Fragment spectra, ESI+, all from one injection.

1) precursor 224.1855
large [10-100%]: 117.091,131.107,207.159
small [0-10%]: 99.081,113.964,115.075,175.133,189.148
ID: Likely formula C10H22O4 ([M+NH4]+, ion C10H26NO4+). Estimated probability 0.99. Elutes at 4.5 min.
Peak formulas, by exact mass: 117.091 C6H13O2+ | 131.107 C7H15O2+ | 189.148 C10H21O3+ | 207.159 C10H23O4+
Possible structures for C10H22O4 [M+NH4]+ (probability): 0.08 COCC(C)OCC(C)OCC(C)O | 0.07 3-[3-(3-methoxypropoxy)propoxy]propan-1-ol, COCCCOCCCOCCCO | 0.07 1-[1-(2-methoxypropoxy)propan-2-yloxy]propan-2-ol, COC(C)COCC(C)OCC(C)O | 0.03 1-[2-(2-methoxypropoxy)propoxy]propan-2-ol, COC(C)COC(C)COCC(C)O | 0.75 not listed

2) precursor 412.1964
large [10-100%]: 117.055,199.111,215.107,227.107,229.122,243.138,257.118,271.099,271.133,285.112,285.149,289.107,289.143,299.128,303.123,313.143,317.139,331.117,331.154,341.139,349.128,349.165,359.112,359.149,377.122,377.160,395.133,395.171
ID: Likely formula C20H26O8 ([M+NH4]+, ion C20H30NO8+). Estimated probability 0.95. Elutes at 4.5 min.
Peak formulas, by exact mass: 117.055 C5H9O3+ | 199.111 C14H15O+ | 215.107 C14H15O2+ | 229.122 C15H17O2+ | 243.138 C16H19O2+ | 271.133 C17H19O3+ | 285.112 C17H17O4+ | 285.149 C18H21O3+ | 289.143 C17H21O4+ | 299.128 C18H19O4+ | 303.123 C17H19O5+ | 313.143 C19H21O4+ | 317.139 C18H21O5+ | 331.117 C18H19O6+ | 331.154 C19H23O5+ | 341.139 C20H21O5+ | 349.128 C18H21O7+ | 349.165 C19H25O6+ | 359.149 C20H23O6+ | 377.160 C20H25O7+ | 395.171 C20H27O8+

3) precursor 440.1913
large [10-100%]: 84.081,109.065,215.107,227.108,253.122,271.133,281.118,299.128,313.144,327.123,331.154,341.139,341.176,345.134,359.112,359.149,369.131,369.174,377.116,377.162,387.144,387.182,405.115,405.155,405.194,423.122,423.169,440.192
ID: Likely formula C21H26O9 ([M+NH4]+, ion C21H30NO9+). Estimated probability 0.92. Elutes at 4.5 min.
Peak formulas, by exact mass: 109.065 C7H9O+ | 215.107 C14H15O2+ | 227.108 C15H15O2+ | 271.133 C17H19O3+ | 281.118 C18H17O3+ | 299.128 C18H19O4+ | 313.144 C19H21O4+ | 327.123 C19H19O5+ | 331.154 C19H23O5+ | 341.139 C20H21O5+ | 345.134 C19H21O6+ | 359.112 C19H19O7+ | 359.149 C20H23O6+ | 387.144 C21H23O7+ | 405.155 C21H25O8+ | 440.192 C21H30NO9+ (precursor)

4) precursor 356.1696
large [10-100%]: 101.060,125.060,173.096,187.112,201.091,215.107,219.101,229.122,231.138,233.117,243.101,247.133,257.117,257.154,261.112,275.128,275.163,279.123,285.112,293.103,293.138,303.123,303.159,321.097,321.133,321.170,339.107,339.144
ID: Likely formula C17H22O7 ([M+NH4]+, ion C17H26NO7+). Estimated probability 0.97. Elutes at 4.5 min.
Peak formulas, by exact mass: 101.060 C5H9O2+ | 125.060 C7H9O2+ | 215.107 C14H15O2+ | 219.101 C13H15O3+ | 229.122 C15H17O2+ | 231.138 C15H19O2+ | 233.117 C14H17O3+ | 243.101 C15H15O3+ | 247.133 C15H19O3+ | 257.117 C16H17O3+ | 261.112 C15H17O4+ | 275.128 C16H19O4+ | 279.123 C15H19O5+ | 285.112 C17H17O4+ | 293.103 C15H17O6+ | 293.138 C16H21O5+ | 303.123 C17H19O5+ | 321.133 C17H21O6+ | 339.144 C17H23O7+

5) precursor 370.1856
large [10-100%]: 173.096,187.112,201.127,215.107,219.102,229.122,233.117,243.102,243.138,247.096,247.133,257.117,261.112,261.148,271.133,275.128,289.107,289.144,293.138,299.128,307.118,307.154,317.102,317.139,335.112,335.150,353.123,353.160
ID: Likely formula C18H24O7 ([M+NH4]+, ion C18H28NO7+). Estimated probability 0.98. Elutes at 4.5 min.
Peak formulas, by exact mass: 201.127 C14H17O+ | 219.102 C13H15O3+ | 229.122 C15H17O2+ | 233.117 C14H17O3+ | 243.102 C15H15O3+ | 243.138 C16H19O2+ | 247.133 C15H19O3+ | 257.117 C16H17O3+ | 261.112 C15H17O4+ | 261.148 C16H21O3+ | 271.133 C17H19O3+ | 275.128 C16H19O4+ | 289.107 C16H17O5+ | 289.144 C17H21O4+ | 293.138 C16H21O5+ | 299.128 C18H19O4+ | 307.118 C16H19O6+ | 307.154 C17H23O5+ | 317.139 C18H21O5+ | 335.150 C18H23O6+ | 353.160 C18H25O7+

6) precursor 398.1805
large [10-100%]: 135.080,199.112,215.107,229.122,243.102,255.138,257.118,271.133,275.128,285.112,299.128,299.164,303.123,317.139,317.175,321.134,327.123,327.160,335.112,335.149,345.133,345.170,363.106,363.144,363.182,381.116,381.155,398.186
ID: Likely formula C19H24O8 ([M+NH4]+, ion C19H28NO8+). Estimated probability 0.97. Elutes at 4.6 min.
Peak formulas, by exact mass: 199.112 C14H15O+ | 215.107 C14H15O2+ | 229.122 C15H17O2+ | 255.138 C17H19O2+ | 257.118 C16H17O3+ | 271.133 C17H19O3+ | 275.128 C16H19O4+ | 285.112 C17H17O4+ | 299.128 C18H19O4+ | 303.123 C17H19O5+ | 317.139 C18H21O5+ | 321.134 C17H21O6+ | 327.123 C19H19O5+ | 335.112 C17H19O7+ | 335.149 C18H23O6+ | 345.133 C19H21O6+ | 363.144 C19H23O7+ | 381.155 C19H25O8+ | 398.186 C19H28NO8+ (precursor)

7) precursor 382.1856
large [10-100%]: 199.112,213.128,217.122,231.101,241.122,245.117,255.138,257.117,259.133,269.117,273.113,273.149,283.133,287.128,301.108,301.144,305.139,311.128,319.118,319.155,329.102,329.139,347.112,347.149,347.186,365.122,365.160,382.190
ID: Likely formula C19H24O7 ([M+NH4]+, ion C19H28NO7+). Estimated probability 0.94. Elutes at 4.6 min.
Peak formulas, by exact mass: 199.112 C14H15O+ | 213.128 C15H17O+ | 217.122 C14H17O2+ | 231.101 C14H15O3+ | 241.122 C16H17O2+ | 245.117 C15H17O3+ | 255.138 C17H19O2+ | 257.117 C16H17O3+ | 259.133 C16H19O3+ | 269.117 C17H17O3+ | 273.113 C16H17O4+ | 273.149 C17H21O3+ | 283.133 C18H19O3+ | 287.128 C17H19O4+ | 301.108 C17H17O5+ | 301.144 C18H21O4+ | 305.139 C17H21O5+ | 311.128 C19H19O4+ | 319.118 C17H19O6+ | 319.155 C18H23O5+ | 329.139 C19H21O5+ | 347.149 C19H23O6+ | 365.160 C19H25O7+ | 382.190 C19H28NO7+ (precursor)

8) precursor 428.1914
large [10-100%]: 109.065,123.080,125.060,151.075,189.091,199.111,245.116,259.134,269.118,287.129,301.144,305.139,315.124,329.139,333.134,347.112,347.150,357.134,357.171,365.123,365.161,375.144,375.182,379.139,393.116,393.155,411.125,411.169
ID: Likely formula C20H26O9 ([M+NH4]+, ion C20H30NO9+). Estimated probability 0.95. Elutes at 4.6 min.
Peak formulas, by exact mass: 109.065 C7H9O+ | 125.060 C7H9O2+ | 151.075 C9H11O2+ | 189.091 C12H13O2+ | 199.111 C14H15O+ | 259.134 C16H19O3+ | 269.118 C17H17O3+ | 287.129 C17H19O4+ | 301.144 C18H21O4+ | 305.139 C17H21O5+ | 315.124 C18H19O5+ | 329.139 C19H21O5+ | 333.134 C18H21O6+ | 347.112 C18H19O7+ | 347.150 C19H23O6+ | 357.134 C20H21O6+ | 365.123 C18H21O8+ | 375.144 C20H23O7+ | 379.139 C19H23O8+ | 393.155 C20H25O8+

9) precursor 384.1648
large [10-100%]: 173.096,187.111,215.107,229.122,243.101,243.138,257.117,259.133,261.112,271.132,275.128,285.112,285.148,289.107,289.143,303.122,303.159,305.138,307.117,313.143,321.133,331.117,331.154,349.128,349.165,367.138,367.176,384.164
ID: Likely formula C18H22O8 ([M+NH4]+, ion C18H26NO8+). Estimated probability 0.96. Elutes at 4.6 min.
Peak formulas, by exact mass: 215.107 C14H15O2+ | 229.122 C15H17O2+ | 243.101 C15H15O3+ | 243.138 C16H19O2+ | 257.117 C16H17O3+ | 259.133 C16H19O3+ | 261.112 C15H17O4+ | 271.132 C17H19O3+ | 275.128 C16H19O4+ | 285.112 C17H17O4+ | 289.107 C16H17O5+ | 289.143 C17H21O4+ | 303.122 C17H19O5+ | 305.138 C17H21O5+ | 307.117 C16H19O6+ | 321.133 C17H21O6+ | 331.117 C18H19O6+ | 349.128 C18H21O7+ | 367.138 C18H23O8+ | 384.164 C18H26NO8+ (precursor)

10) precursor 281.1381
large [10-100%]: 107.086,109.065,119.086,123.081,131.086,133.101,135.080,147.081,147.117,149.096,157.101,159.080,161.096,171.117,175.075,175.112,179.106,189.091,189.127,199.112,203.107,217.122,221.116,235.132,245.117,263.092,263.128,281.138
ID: Likely formula C15H20O5 ([M+H]+, ion C15H21O5+). Estimated probability 0.89. Elutes at 4.6 min.
Peak formulas, by exact mass: 107.086 C8H11+ | 109.065 C7H9O+ | 119.086 C9H11+ | 131.086 C10H11+ | 147.081 C10H11O+ | 147.117 C11H15+ | 159.080 C11H11O+ | 171.117 C13H15+ | 175.075 C11H11O2+ | 179.106 C11H15O2+ | 189.091 C12H13O2+ | 189.127 C13H17O+ | 199.112 C14H15O+ | 203.107 C13H15O2+ | 217.122 C14H17O2+ | 235.132 C14H19O3+ | 245.117 C15H17O3+ | 263.128 C15H19O4+ | 281.138 C15H21O5+ (precursor)

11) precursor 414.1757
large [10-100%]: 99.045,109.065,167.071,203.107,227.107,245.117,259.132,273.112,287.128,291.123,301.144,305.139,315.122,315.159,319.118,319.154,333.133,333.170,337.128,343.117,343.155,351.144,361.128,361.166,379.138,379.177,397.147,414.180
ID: Likely formula C19H24O9 ([M+NH4]+, ion C19H28NO9+). Estimated probability 0.94. Elutes at 4.6 min.
Peak formulas, by exact mass: 99.045 C5H7O2+ | 109.065 C7H9O+ | 167.071 C9H11O3+ | 203.107 C13H15O2+ | 227.107 C15H15O2+ | 245.117 C15H17O3+ | 259.132 C16H19O3+ | 273.112 C16H17O4+ | 287.128 C17H19O4+ | 291.123 C16H19O5+ | 301.144 C18H21O4+ | 305.139 C17H21O5+ | 315.122 C18H19O5+ | 319.118 C17H19O6+ | 319.154 C18H23O5+ | 333.133 C18H21O6+ | 337.128 C17H21O7+ | 343.117 C19H19O6+ | 351.144 C18H23O7+ | 361.128 C19H21O7+ | 379.138 C19H23O8+ | 414.180 C19H28NO9+ (precursor)

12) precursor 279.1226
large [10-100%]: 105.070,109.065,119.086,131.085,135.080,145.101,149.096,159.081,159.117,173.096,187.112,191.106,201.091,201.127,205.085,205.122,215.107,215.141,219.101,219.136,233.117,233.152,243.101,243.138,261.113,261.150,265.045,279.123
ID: Ion formula C15H19O5+; adduct and structure open. Estimated probability 1.00. Elutes at 4.6 min.
Peak formulas, by exact mass: 105.070 C8H9+ | 109.065 C7H9O+ | 119.086 C9H11+ | 131.085 C10H11+ | 159.081 C11H11O+ | 191.106 C12H15O2+ | 201.091 C13H13O2+ | 201.127 C14H17O+ | 205.085 C12H13O3+ | 205.122 C13H17O2+ | 215.107 C14H15O2+ | 219.101 C13H15O3+ | 233.117 C14H17O3+ | 243.101 C15H15O3+ | 261.113 C15H17O4+ | 279.123 C15H19O5+ (precursor)

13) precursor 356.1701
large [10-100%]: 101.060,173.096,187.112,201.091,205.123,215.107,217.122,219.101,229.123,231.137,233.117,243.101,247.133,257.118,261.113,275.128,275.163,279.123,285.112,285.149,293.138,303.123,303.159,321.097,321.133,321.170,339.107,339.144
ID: Likely formula C17H22O7 ([M+NH4]+, ion C17H26NO7+). Estimated probability 0.98. Elutes at 4.6 min.
Peak formulas, by exact mass: 101.060 C5H9O2+ | 205.123 C13H17O2+ | 215.107 C14H15O2+ | 217.122 C14H17O2+ | 219.101 C13H15O3+ | 229.123 C15H17O2+ | 231.137 C15H19O2+ | 233.117 C14H17O3+ | 243.101 C15H15O3+ | 247.133 C15H19O3+ | 257.118 C16H17O3+ | 261.113 C15H17O4+ | 275.128 C16H19O4+ | 279.123 C15H19O5+ | 285.112 C17H17O4+ | 293.138 C16H21O5+ | 303.123 C17H19O5+ | 321.133 C17H21O6+ | 339.144 C17H23O7+

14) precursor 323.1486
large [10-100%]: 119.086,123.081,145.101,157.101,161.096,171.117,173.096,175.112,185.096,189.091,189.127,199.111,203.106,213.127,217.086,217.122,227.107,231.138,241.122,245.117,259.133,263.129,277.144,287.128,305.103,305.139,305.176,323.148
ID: Ion formula C17H23O6+; adduct and structure open. Estimated probability 0.99. Elutes at 4.6 min.
Peak formulas, by exact mass: 119.086 C9H11+ | 171.117 C13H15+ | 185.096 C13H13O+ | 189.091 C12H13O2+ | 189.127 C13H17O+ | 199.111 C14H15O+ | 203.106 C13H15O2+ | 213.127 C15H17O+ | 217.086 C13H13O3+ | 217.122 C14H17O2+ | 227.107 C15H15O2+ | 231.138 C15H19O2+ | 241.122 C16H17O2+ | 245.117 C15H17O3+ | 259.133 C16H19O3+ | 263.129 C15H19O4+ | 277.144 C16H21O4+ | 287.128 C17H19O4+ | 305.139 C17H21O5+ | 323.148 C17H23O6+ (precursor)

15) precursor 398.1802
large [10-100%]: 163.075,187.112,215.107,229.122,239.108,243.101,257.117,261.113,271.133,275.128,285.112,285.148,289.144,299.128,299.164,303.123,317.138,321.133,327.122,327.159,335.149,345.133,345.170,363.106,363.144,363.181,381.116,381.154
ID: Likely formula C19H24O8 ([M+NH4]+, ion C19H28NO8+). Estimated probability 0.97. Elutes at 4.7 min.
Peak formulas, by exact mass: 163.075 C10H11O2+ | 215.107 C14H15O2+ | 229.122 C15H17O2+ | 239.108 C16H15O2+ | 257.117 C16H17O3+ | 261.113 C15H17O4+ | 271.133 C17H19O3+ | 275.128 C16H19O4+ | 285.112 C17H17O4+ | 285.148 C18H21O3+ | 289.144 C17H21O4+ | 299.128 C18H19O4+ | 303.123 C17H19O5+ | 317.138 C18H21O5+ | 321.133 C17H21O6+ | 327.122 C19H19O5+ | 335.149 C18H23O6+ | 345.133 C19H21O6+ | 363.144 C19H23O7+ | 381.154 C19H25O8+

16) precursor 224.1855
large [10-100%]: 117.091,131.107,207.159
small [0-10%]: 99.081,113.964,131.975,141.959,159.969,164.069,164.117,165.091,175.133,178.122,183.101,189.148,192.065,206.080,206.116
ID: Likely formula C10H22O4 ([M+NH4]+, ion C10H26NO4+). Estimated probability 0.98. Elutes at 4.7 min.
Peak formulas, by exact mass: 117.091 C6H13O2+ | 131.107 C7H15O2+ | 207.159 C10H23O4+
Possible structures for C10H22O4 [M+NH4]+ (probability): 0.08 COCC(C)OCC(C)OCC(C)O | 0.07 3-[3-(3-methoxypropoxy)propoxy]propan-1-ol, COCCCOCCCOCCCO | 0.07 1-[1-(2-methoxypropoxy)propan-2-yloxy]propan-2-ol, COC(C)COCC(C)OCC(C)O | 0.03 1-[2-(2-methoxypropoxy)propoxy]propan-2-ol, COC(C)COC(C)COCC(C)O | 0.75 not listed

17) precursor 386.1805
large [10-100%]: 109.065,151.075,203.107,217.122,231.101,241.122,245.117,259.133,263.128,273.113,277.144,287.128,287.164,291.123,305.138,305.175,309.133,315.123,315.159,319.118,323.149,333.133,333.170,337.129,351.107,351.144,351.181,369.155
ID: Likely formula C18H24O8 ([M+NH4]+, ion C18H28NO8+). Estimated probability 0.97. Elutes at 4.7 min.
Peak formulas, by exact mass: 109.065 C7H9O+ | 151.075 C9H11O2+ | 203.107 C13H15O2+ | 217.122 C14H17O2+ | 241.122 C16H17O2+ | 245.117 C15H17O3+ | 259.133 C16H19O3+ | 263.128 C15H19O4+ | 273.113 C16H17O4+ | 277.144 C16H21O4+ | 287.128 C17H19O4+ | 291.123 C16H19O5+ | 305.138 C17H21O5+ | 309.133 C16H21O6+ | 315.123 C18H19O5+ | 319.118 C17H19O6+ | 323.149 C17H23O6+ | 333.133 C18H21O6+ | 337.129 C17H21O7+ | 351.144 C18H23O7+ | 369.155 C18H25O8+

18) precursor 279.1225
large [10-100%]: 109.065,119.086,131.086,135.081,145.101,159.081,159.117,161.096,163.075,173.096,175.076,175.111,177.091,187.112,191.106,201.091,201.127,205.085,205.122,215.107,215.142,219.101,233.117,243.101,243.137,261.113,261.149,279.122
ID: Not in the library, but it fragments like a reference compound (CC(C(=O)O)=C1CCC2(C)CCC(=O)C(C)C2C1=O) offset by +13.9793 = +O -H2. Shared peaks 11, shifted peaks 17. That gives C15H18O5 ([M+H]+). The link is tentative. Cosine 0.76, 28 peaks. Elutes at 4.7 min.
Peak formulas, by exact mass: 109.065 C7H9O+ | 119.086 C9H11+ | 131.086 C10H11+ | 159.081 C11H11O+ | 163.075 C10H11O2+ | 175.076 C11H11O2+ | 177.091 C11H13O2+ | 191.106 C12H15O2+ | 201.127 C14H17O+ | 205.085 C12H13O3+ | 205.122 C13H17O2+ | 215.107 C14H15O2+ | 219.101 C13H15O3+ | 233.117 C14H17O3+ | 243.101 C15H15O3+ | 261.113 C15H17O4+ | 279.122 C15H19O5+ (precursor)

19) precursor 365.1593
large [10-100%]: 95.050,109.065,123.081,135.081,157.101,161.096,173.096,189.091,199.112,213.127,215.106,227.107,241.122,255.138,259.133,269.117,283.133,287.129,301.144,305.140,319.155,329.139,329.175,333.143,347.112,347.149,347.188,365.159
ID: Ion formula C19H25O7+; adduct and structure open. Estimated probability 1.00. Elutes at 4.7 min.
Peak formulas, by exact mass: 95.050 C6H7O+ | 109.065 C7H9O+ | 189.091 C12H13O2+ | 199.112 C14H15O+ | 213.127 C15H17O+ | 215.106 C14H15O2+ | 227.107 C15H15O2+ | 241.122 C16H17O2+ | 255.138 C17H19O2+ | 259.133 C16H19O3+ | 269.117 C17H17O3+ | 283.133 C18H19O3+ | 287.129 C17H19O4+ | 301.144 C18H21O4+ | 319.155 C18H23O5+ | 329.139 C19H21O5+ | 347.149 C19H23O6+ | 365.159 C19H25O7+ (precursor)

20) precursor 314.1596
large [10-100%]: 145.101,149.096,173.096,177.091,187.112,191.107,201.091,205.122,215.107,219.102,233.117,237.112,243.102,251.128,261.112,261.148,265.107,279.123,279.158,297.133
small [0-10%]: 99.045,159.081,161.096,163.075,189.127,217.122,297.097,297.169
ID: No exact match. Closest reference: a known compound, C=C1C(=O)OC2C1CCC(C)C1(CCC(=O)O1)C2(C)O ([M+NH4]+ 298.1649), shifted by +15.9949 (+O). (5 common, 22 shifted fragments) Likely C15H20O6, observed as [M+NH4]+. Treat the relationship as a lead only. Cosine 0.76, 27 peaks. Elutes at 4.7 min.
Peak formulas, by exact mass: 99.045 C5H7O2+ | 159.081 C11H11O+ | 163.075 C10H11O2+ | 177.091 C11H13O2+ | 189.127 C13H17O+ | 191.107 C12H15O2+ | 201.091 C13H13O2+ | 205.122 C13H17O2+ | 215.107 C14H15O2+ | 217.122 C14H17O2+ | 219.102 C13H15O3+ | 233.117 C14H17O3+ | 237.112 C13H17O4+ | 243.102 C15H15O3+ | 251.128 C14H19O4+ | 261.112 C15H17O4+ | 279.123 C15H19O5+ | 297.133 C15H21O6+

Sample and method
Source given for the study: environmental samples
Mass spectrometer: Q Exactive
Preparation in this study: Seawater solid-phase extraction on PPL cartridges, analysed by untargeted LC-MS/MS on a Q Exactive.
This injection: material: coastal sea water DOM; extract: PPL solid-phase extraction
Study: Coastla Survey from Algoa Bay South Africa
